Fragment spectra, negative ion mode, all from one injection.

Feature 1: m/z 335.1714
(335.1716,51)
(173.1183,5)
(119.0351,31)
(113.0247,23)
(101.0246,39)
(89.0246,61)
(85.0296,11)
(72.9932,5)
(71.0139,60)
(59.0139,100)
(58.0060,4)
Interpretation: Assigned ions: 89.0246 C3H5O3-, 71.0139 C3H3O2-, 59.0139 C2H3O2-. Ion formula C15H27O8-; adduct and structure open. Likely class: Fatty Acyls. Collision energy 27.5.

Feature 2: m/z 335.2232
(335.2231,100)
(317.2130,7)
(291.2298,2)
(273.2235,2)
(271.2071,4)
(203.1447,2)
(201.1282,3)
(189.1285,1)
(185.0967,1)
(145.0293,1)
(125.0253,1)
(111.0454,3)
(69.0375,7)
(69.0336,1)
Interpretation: Peaks explained: 317.2130 C20H29O3-, 271.2071 C19H27O-. C20H31O4-; most likely C20H32O4 as [M-H]-. No structure assigned. Collision energy 27.5.

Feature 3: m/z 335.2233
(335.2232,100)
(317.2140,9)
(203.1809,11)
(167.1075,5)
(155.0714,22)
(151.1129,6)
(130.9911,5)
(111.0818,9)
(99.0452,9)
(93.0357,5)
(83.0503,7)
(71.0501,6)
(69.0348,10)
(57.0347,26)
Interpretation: Fragments: 203.1809 C15H23-, 155.0714 C8H11O3-, 111.0818 C7H11O-, 99.0452 C5H7O2-, 69.0348 C4H5O-, 57.0347 C3H5O-. C20H31O4-; most likely C20H32O4 as [M-H]-. No structure assigned. Collision energy 27.5.

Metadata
Organism listed for the study: Persicaria chinensis
MS platform: Q Exactive
Project: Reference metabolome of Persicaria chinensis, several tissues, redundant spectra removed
